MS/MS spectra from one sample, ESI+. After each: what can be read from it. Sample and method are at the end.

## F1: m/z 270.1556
**big peaks [>20%]** 270.1553 [precursor]; 211.1071 [C10H15N2O3+ (CH5N3 lost)]
**mid-size peaks [5-20%]** 210.1232 [C10H16N3O2+ (CH4N2O lost)]; 183.1121 [C9H15N2O2+ (C2H5N3O lost)]; 165.1016 [C9H13N2O+ (C2H7N3O2 lost)]; 141.0654 [C6H9N2O2+ (C5H11N3O lost)]; 120.0802 [C8H10N+ (C3H10N4O3 lost)]; 98.0595 [C5H8NO+ (C6H12N4O2 lost)]
**small peaks [<5%]** 253.1290; 188.1249; 164.1174; 98.1310; 86.0597 [C4H8NO+ (C7H12N4O2 lost)]; 70.0648 [C4H8N+]
Annotation: C11H20N5O3+; most likely C11H19N5O3 as [M+H]+. No structure assigned. Likely class: Carboxylic acids and derivatives. Confidence 0.96. Elutes at 9.2 min. Energy setting: 35.
Structure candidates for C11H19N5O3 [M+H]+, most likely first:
N=C(N)NCCCC1NC(=O)C2CC(O)CN2C1=O (in silico) (20%)
something else (80%)

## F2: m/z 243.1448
**big peaks [>20%]** 141.1017 [C7H13N2O+ (C3H6N2O2 lost)]; 70.0648 [C4H8N+ (C6H11N3O3 lost)]
**mid-size peaks [5-20%]** 169.0967 [C8H13N2O2+ (C2H6N2O lost)]
**small peaks [<5%]** 243.1445 [precursor]; 150.8382; 146.0919
Annotation: C10H19N4O3+; most likely C10H18N4O3 as [M+H]+. No structure assigned. Likely class: Carboxylic acids and derivatives. Confidence 1.00. Elutes at 9.2 min. Energy setting: 35.
Structure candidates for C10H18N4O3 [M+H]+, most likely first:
CC(NC(=O)C1CCCN1)C(=O)NCC(N)=O (in silico) (23%)
something else (77%)

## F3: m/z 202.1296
**big peaks [>20%]** 202.1291 [precursor]; 157.1078 [C6H13N4O+ (CH3NO lost)]; 143.0811 [C6H11N2O2+ (CH5N3 lost)]; 115.0861 [C5H11N2O+ (C2H5N3O lost)]; 98.0596 [C5H8NO+ (C2H8N4O lost)]; 70.0648 [C4H8N+ (C3H8N4O2 lost)]
**mid-size peaks [5-20%]** 185.8226; 140.0814 [C6H10N3O+ (CH6N2O lost)]; 112.0864 [C5H10N3+ (C2H6N2O2 lost)]; 102.0910 [C5H12NO+ (C2H4N4O lost)]; 99.0943; 71.0241 [C2H3N2O+ (C5H13N3O lost)]
Annotation: C7H16N5O2+; most likely C7H15N5O2 as [M+H]+. No structure assigned. Likely class: Carboxylic acids and derivatives. Confidence 0.96. Elutes at 9.2 min. Energy setting: 35.
Structure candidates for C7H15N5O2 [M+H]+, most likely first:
NC(N)=NCCCC(N)C(=O)NC=O (in silico) (8%)
5-(diaminomethylideneamino)-2-formamidopentanamide, NC(=O)C(CCCN=C(N)N)NC=O (in silico) (7%)
2-(diaminomethylideneamino)-5-formamidopentanamide, NC(=O)C(CCCNC=O)N=C(N)N (3%)
something else (82%)

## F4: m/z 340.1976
**big peaks [>20%]** 340.1974 [precursor]; 226.1175 [C10H16N3O3+ (C5H10N2O lost)]; 172.1075 [C7H14N3O2+ (C8H12N2O2 lost)]; 169.0968 [C8H13N2O2+ (C7H13N3O2 lost)]; 155.0807 [C7H11N2O2+ (C8H15N3O2 lost)]; 141.1018 [C7H13N2O+ (C8H13N3O3 lost)]; 115.0862 [C5H11N2O+]; 70.0648 [C4H8N+]
**mid-size peaks [5-20%]** 320.3037; 253.1291 [C11H17N4O3+ (C4H9NO lost)]; 140.0061; 127.0861 [C6H11N2O+]; 84.0431
Annotation: C15H26N5O4+; most likely C15H25N5O4 as [M+H]+. No structure assigned. Likely class: Polypeptides. Confidence 0.99. Elutes at 9.3 min. Energy setting: 35.
Structure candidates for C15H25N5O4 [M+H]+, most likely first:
CC(NC(=O)C1CCCN1)C(=O)NCC(=O)N1CCCC1C(N)=O (in silico) (15%)
something else (85%)

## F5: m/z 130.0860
**big peaks [>20%]** 130.0858 [precursor]; 88.1118; 84.0804 [C5H10N+ (CH2O2 lost)]; 57.0696 [C4H9+ (C2H3NO2 lost)]
**mid-size peaks [5-20%]** 97.9421; 74.0961 [C4H12N+ (C2O2 lost)]; 70.0649 [C4H8N+ (C2H4O2 lost)]; 69.0503; 60.9497; 56.0492 [C3H6N+ (C3H6O2 lost)]
Annotation: C6H12NO2+; most likely C6H11NO2 as [M+H]+. No structure assigned. Confidence 0.94. Elutes at 9.3 min. Energy setting: 35.
Structure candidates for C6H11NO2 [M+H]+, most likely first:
2-iminohexanoic acid, CCCCC(=N)C(=O)O (4%)
2-imino-3-methylpentanoic acid, CCC(C)C(=N)C(=O)O (4%)
Pipecolic acid, O=C(O)C1CCCCN1 (3%)
something else (89%)

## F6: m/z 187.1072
**big peaks [>20%]** 70.0648 [C4H8N+ (C4H7NO3 lost)]
**mid-size peaks [5-20%]** 187.1072 [precursor]
**small peaks [<5%]** 118.9669
Annotation: C8H15N2O3+; most likely C8H14N2O3 as [M+H]+. No structure assigned. Likely class: Carboxylic acids and derivatives. Confidence 0.96. Elutes at 9.3 min. Energy setting: 35.
Structure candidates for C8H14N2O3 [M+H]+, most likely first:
H-pro-ala-oh, CC(NC(=O)C1CCCN1)C(=O)O (38%)
Alanyl-proline, CC(N)C(=O)N1CCCC1C(=O)O (4%)
something else (58%)

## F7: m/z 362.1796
**big peaks [>20%]** 362.1792 [precursor]
**small peaks [<5%]** 352.1688; 344.1685 [C15H23N5NaO3+ (H2O lost)]; 265.1264 [C10H18N4NaO3+ (C5H7NO lost)]; 242.9038; 220.1046 [C9H15N3NaO2+ (C6H10N2O2 lost)]; 194.0892 [C7H13N3NaO2+ (C8H12N2O2 lost)]; 172.8541; 166.1163; 124.0538; 94.0590
Annotation: C15H25N5NaO4+; most likely C15H25N5O4 as [M+Na]+. No structure assigned. Likely class: Polypeptides. Another ion of the same compound would help confirm this. Confidence 0.93. Elutes at 9.3 min. Energy setting: 35.

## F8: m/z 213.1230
**big peaks [>20%]** 70.0648 [C4H8N+ (C6H9NO3 lost)]
**mid-size peaks [5-20%]** 213.1229 [precursor]; 116.0702 [C5H10NO2+ (C5H7NO lost)]
**small peaks [<5%]** 116.0660
Annotation: C10H17N2O3+; most likely C10H16N2O3 as [M+H]+. No structure assigned. Likely class: Carboxylic acids and derivatives. Confidence 0.92. Elutes at 9.4 min. Energy setting: 35.
Structure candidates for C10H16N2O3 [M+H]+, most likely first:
Pro-Pro, O=C(O)C1CCCN1C(=O)C1CCCN1 (20%)
something else (80%)

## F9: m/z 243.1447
**big peaks [>20%]** 155.0810 [C7H11N2O2+ (C3H8N2O lost)]; 127.0861 [C6H11N2O+ (C4H8N2O2 lost)]; 70.0648 [C4H8N+ (C6H11N3O3 lost)]
**mid-size peaks [5-20%]** 226.1179 [C10H16N3O3+ (NH3 lost)]; 186.1233 [C8H16N3O2+ (C2H3NO lost)]
**small peaks [<5%]** 141.1016 [C7H13N2O+ (C3H6N2O2 lost)]; 116.8616; 64.9136
Annotation: C10H19N4O3+; most likely C10H18N4O3 as [M+H]+. No structure assigned. Confidence 1.00. Elutes at 9.4 min. Energy setting: 35.
Structure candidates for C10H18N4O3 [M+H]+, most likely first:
CC(NC(=O)C1CCCN1C(=O)CN)C(N)=O (in silico) (23%)
something else (77%)

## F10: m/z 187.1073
**big peaks [>20%]** 70.0648 [C4H8N+ (C4H7NO3 lost)]
**mid-size peaks [5-20%]** 119.9748; 118.9670
**small peaks [<5%]** 187.1069 [precursor]; 141.9827; 88.0212; 55.0542
Annotation: C8H15N2O3+; most likely C8H14N2O3 as [M+H]+. No structure assigned. Likely class: Carboxylic acids and derivatives. Confidence 0.96. Elutes at 9.4 min. Energy setting: 35.
Structure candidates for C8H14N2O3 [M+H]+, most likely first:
H-pro-ala-oh, CC(NC(=O)C1CCCN1)C(=O)O (38%)
Alanyl-proline, CC(N)C(=O)N1CCCC1C(=O)O (4%)
something else (58%)

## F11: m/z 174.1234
**big peaks [>20%]** 129.1018 [C6H13N2O+ (CH3NO lost)]; 84.0804 [C5H10N+ (C2H6N2O2 lost)]
**mid-size peaks [5-20%]** 174.1233 [precursor]; 112.0753 [C6H10NO+ (CH6N2O lost)]
**small peaks [<5%]** 157.0963 [C7H13N2O2+ (NH3 lost)]; 67.0538 [C5H7+ (C2H9N3O2 lost)]; 56.0492
Annotation: C7H16N3O2+; most likely C7H15N3O2 as [M+H]+. No structure assigned. Likely class: Carboxylic acids and derivatives. Confidence 0.98. Elutes at 9.4 min. Energy setting: 35.

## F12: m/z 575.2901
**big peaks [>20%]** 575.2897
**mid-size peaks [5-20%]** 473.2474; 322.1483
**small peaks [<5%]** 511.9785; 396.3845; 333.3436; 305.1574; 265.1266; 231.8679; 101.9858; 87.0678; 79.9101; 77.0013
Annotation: Unknown. Elutes at 9.4 min. Energy setting: 35.

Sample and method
Organism or sample type: Homo sapiens
Mass spectrometer: Obitrap ID-X Tribrid
Run details: clinical group: deceased body donor; method: HILIC, positive ESI, metabolomics; material: tibial bone; time: 790 days post-mortem; decomposition stage: Skeletonised
Dataset: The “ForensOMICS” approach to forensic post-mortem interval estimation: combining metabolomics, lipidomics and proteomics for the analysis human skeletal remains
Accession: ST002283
